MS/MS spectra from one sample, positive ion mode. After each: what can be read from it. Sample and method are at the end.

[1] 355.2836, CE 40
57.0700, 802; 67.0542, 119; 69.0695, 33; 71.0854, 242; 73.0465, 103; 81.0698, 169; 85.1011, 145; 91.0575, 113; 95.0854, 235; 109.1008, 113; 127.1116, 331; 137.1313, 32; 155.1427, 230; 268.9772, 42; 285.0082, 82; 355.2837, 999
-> The ion is C21H39O4+. May be an in-source fragment. RT 22.6 min.
Fragment ions: 57.0700 = C4H9+; 67.0542 = C5H7+; 69.0695 = C5H9+; 71.0854 = C5H11+; 81.0698 = C6H9+; 85.1011 = C6H13+; 95.0854 = C7H11+; 109.1008 = C8H13+; 127.1116 = C8H15O+; 155.1427 = C10H19O+; 355.2837 = C21H39O4+ (precursor)

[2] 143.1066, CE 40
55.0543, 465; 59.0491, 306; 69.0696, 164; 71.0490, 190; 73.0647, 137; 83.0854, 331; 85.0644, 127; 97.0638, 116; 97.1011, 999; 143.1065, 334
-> Likely formula C8H14O2 ([M+H]+, ion C8H15O2+). RT 22.6 min.
Fragment ions: 55.0543 = C4H7+ loss of C4H8O2; 59.0491 = C3H7O+ loss of C5H8O; 69.0696 = C5H9+ loss of C3H6O2; 71.0490 = C4H7O+ loss of C4H8O; 73.0647 = C4H9O+ loss of C4H6O; 83.0854 = C6H11+ loss of C2H4O2; 85.0644 = C5H9O+ loss of C3H6O; 97.0638 = C6H9O+ loss of C2H6O; 97.1011 = C7H13+ loss of CH2O2; 143.1065 = C8H15O2+ (precursor)

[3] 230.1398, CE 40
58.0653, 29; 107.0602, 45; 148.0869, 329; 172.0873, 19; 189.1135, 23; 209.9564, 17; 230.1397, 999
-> The ion is C12H16N5+. RT 22.6 min.
Fragment ions: 58.0653 = C3H8N+ loss of C9H8N4; 107.0602 = C6H7N2+ loss of C6H9N3; 148.0869 = C8H10N3+ loss of C4H6N2; 172.0873 = C10H10N3+ loss of C2H6N2; 189.1135 = C10H13N4+ loss of C2H3N; 230.1397 = C12H16N5+ (precursor)

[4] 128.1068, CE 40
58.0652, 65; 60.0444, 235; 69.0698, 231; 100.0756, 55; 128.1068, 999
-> The ion is C7H14NO+. RT 22.6 min.
Fragment ions: 58.0652 = C3H8N+ loss of C4H6O; 60.0444 = C2H6NO+ loss of C5H8; 69.0698 = C5H9+ loss of C2H5NO; 100.0756 = C5H10NO+ loss of C2H4; 128.1068 = C7H14NO+ (precursor)
Ranked candidates for C7H13NO [M+H]+: N-cyclopentylacetamide, CC(=O)NC1CCCC1 0.17; 2,4,4-trimethyl-5,6-dihydro-1,3-oxazine, CC1=NC(C)(C)CCO1 0.04; something else 0.79

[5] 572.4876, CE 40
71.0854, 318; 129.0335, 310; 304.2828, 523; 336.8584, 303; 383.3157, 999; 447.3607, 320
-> Level 3: TG 30:0 | C33H62O6 | [M+NH4]+. RT 22.6 min.
Fragment ions: 71.0854 = C5H11+; 129.0335 = C9H5O+; 383.3157 = C23H43O4+ loss of C10H23NO2

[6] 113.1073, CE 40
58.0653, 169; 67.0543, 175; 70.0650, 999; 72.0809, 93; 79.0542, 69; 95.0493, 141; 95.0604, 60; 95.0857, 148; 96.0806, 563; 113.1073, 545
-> The ion is C6H13N2+. RT 22.6 min.
Fragment ions: 58.0653 = C3H8N+ loss of C3H5N; 67.0543 = C5H7+ loss of CH6N2; 70.0650 = C4H8N+ loss of C2H5N; 72.0809 = C4H10N+ loss of C2H3N; 96.0806 = C6H10N+ loss of NH3; 113.1073 = C6H13N2+ (precursor)

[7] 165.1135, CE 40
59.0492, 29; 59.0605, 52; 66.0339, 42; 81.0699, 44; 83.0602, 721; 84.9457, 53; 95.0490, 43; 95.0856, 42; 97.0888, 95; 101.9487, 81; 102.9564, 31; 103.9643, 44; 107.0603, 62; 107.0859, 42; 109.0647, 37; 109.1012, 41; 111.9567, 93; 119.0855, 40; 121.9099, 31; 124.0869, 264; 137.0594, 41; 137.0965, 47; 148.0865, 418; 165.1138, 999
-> The ion is C8H13N4+. RT 22.6 min.
Fragment ions: 59.0605 = C2H7N2+ loss of C6H6N2; 66.0339 = C4H4N+ loss of C4H9N3; 81.0699 = C6H9+ loss of C2H4N4; 83.0602 = C4H7N2+ loss of C4H6N2; 107.0603 = C6H7N2+ loss of C2H6N2; 124.0869 = C6H10N3+ loss of C2H3N; 148.0865 = C8H10N3+ loss of NH3; 165.1138 = C8H13N4+ (precursor)

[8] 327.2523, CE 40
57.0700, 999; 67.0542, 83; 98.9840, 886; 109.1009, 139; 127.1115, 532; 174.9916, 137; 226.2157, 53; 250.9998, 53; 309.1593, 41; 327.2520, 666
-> The ion is C19H35O4+. May be an in-source fragment. RT 22.6 min.
Fragment ions: 57.0700 = C4H9+; 67.0542 = C5H7+; 109.1009 = C8H13+; 127.1115 = C8H15O+; 327.2520 = C19H35O4+ (precursor)

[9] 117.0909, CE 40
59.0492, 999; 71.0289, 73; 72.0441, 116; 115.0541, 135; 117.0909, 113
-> The ion is C6H13O2+. RT 22.6 min.
Fragment ions: 59.0492 = C3H7O+ loss of C3H6O; 117.0909 = C6H13O2+ (precursor)

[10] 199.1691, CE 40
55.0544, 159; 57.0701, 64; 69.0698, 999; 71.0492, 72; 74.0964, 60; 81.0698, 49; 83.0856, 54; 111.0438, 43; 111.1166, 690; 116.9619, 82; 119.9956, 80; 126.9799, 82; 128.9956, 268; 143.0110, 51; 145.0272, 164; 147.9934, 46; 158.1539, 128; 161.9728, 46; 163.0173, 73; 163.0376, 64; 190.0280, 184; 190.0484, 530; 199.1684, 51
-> The ion is C12H23O2+. RT 22.6 min.
Fragment ions: 55.0544 = C4H7+ loss of C8H16O2; 57.0701 = C4H9+ loss of C8H14O2; 69.0698 = C5H9+ loss of C7H14O2; 71.0492 = C4H7O+ loss of C8H16O; 81.0698 = C6H9+ loss of C6H14O2; 83.0856 = C6H11+ loss of C6H12O2; 111.1166 = C8H15+ loss of C4H8O2; 199.1684 = C12H23O2+ (precursor)

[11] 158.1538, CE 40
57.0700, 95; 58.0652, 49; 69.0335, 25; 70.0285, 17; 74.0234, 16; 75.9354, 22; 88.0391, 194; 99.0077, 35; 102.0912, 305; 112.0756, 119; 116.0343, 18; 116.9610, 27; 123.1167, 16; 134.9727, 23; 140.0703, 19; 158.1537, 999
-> The ion is C9H20NO+. RT 22.6 min.
Fragment ions: 57.0700 = C4H9+ loss of C5H11NO; 58.0652 = C3H8N+ loss of C6H12O; 69.0335 = C4H5O+ loss of C5H15N; 102.0912 = C5H12NO+ loss of C4H8; 123.1167 = C9H15+ loss of H2O + NH3; 158.1537 = C9H20NO+ (precursor)

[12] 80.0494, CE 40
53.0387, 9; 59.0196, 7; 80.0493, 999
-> The ion is C5H6N+. Another ion of the same compound would help confirm this. RT 22.6 min.
Fragment ions: 53.0387 = C4H5+ loss of HCN; 80.0493 = C5H6N+ (precursor)

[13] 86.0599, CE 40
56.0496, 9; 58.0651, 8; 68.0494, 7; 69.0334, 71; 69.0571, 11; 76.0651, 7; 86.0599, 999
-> The ion is C4H8NO+. May be an in-source fragment. RT 22.6 min.
Fragment ions: 56.0496 = C3H6N+ loss of CH2O; 58.0651 = C3H8N+ loss of CO; 68.0494 = C4H6N+ loss of H2O; 69.0334 = C4H5O+ loss of NH3; 86.0599 = C4H8NO+ (precursor)

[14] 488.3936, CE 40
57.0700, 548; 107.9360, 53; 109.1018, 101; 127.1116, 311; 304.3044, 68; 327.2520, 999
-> Best ion formula, uncertain: C27H54NO6+. RT 22.6 min.
Fragment ions: 57.0700 = C4H9+; 109.1018 = C8H13+; 127.1116 = C8H15O+; 327.2520 = C19H35O4+ loss of C8H19NO2

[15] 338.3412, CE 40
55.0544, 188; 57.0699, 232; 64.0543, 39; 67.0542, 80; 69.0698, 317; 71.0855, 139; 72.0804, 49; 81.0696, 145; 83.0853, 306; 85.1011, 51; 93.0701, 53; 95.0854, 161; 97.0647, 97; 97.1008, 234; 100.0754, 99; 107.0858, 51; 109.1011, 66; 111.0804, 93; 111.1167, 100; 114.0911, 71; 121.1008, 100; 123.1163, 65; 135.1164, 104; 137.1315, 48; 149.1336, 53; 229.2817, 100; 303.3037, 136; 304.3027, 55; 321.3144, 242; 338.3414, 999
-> [M+H]+ of FA 22:1 amide, C22H43NO; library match, given at the level the spectrum supports. (fatty acid amide). RT 22.6 min.
Fragment ions: 55.0544 = C4H7+; 57.0699 = C4H9+; 67.0542 = C5H7+; 69.0698 = C5H9+; 71.0855 = C5H11+; 81.0696 = C6H9+; 83.0853 = C6H11+; 85.1011 = C6H13+; 93.0701 = C7H9+; 95.0854 = C7H11+; 97.0647 = C6H9O+; 97.1008 = C7H13+; 100.0754 = C5H10NO+; 107.0858 = C8H11+; 109.1011 = C8H13+; 111.0804 = C7H11O+; 111.1167 = C8H15+; 114.0911 = C6H12NO+; 121.1008 = C9H13+; 123.1163 = C9H15+; 135.1164 = C10H15+; 137.1315 = C10H17+; 303.3037 = C22H39+ loss of H2O + NH3; 321.3144 = C22H41O+ loss of NH3; 338.3414 = C22H44NO+ (precursor)

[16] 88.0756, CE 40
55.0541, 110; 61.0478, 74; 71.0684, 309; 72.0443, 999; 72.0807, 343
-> The ion is C4H10NO+. May be an in-source fragment. RT 22.6 min.
Fragment ions: 72.0443 = C3H6NO+ loss of CH4

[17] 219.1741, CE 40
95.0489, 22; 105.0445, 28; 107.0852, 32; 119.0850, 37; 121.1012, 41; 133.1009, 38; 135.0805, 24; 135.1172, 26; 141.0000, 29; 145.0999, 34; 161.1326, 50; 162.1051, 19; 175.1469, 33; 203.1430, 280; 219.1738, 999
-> The ion is C15H23O+. RT 22.6 min.
Fragment ions: 95.0489 = C6H7O+ loss of C9H16; 107.0852 = C8H11+ loss of C7H12O; 119.0850 = C9H11+ loss of C6H12O; 121.1012 = C9H13+ loss of C6H10O; 133.1009 = C10H13+ loss of C5H10O; 135.0805 = C9H11O+ loss of C6H12; 135.1172 = C10H15+ loss of C5H8O; 161.1326 = C12H17+ loss of C3H6O; 203.1430 = C14H19O+ loss of CH4; 219.1738 = C15H23O+ (precursor)

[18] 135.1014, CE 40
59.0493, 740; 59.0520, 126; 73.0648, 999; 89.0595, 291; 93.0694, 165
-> Likely formula C6H14O3 ([M+H]+, ion C6H15O3+). Class: Organooxygen compounds. RT 22.6 min.
Fragment ions: 59.0493 = C3H7O+ loss of C3H8O2; 73.0648 = C4H9O+ loss of C2H6O2; 89.0595 = C4H9O2+ loss of C2H6O
Ranked candidates for C6H14O3 [M+H]+: Diglyme, COCCOCCOC 0.49; 1,2,6-Hexanetriol, OCCCCC(O)CO 0.05; 2-(2-Ethoxyethoxy)ethanol, CCOCCOCCO 0.05; something else 0.41

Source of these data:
Instrument: Thermo Q Exactive HF-X Orbitrap
Study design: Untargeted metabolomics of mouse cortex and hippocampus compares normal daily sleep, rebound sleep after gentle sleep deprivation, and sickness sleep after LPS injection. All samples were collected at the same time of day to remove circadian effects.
Method: data-dependent MS/MS, positive mode
Run type: pooled QC
Run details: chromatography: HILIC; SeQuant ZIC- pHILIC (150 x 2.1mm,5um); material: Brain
Dataset: Balancing brain metabolic states during sickness and recovery sleep
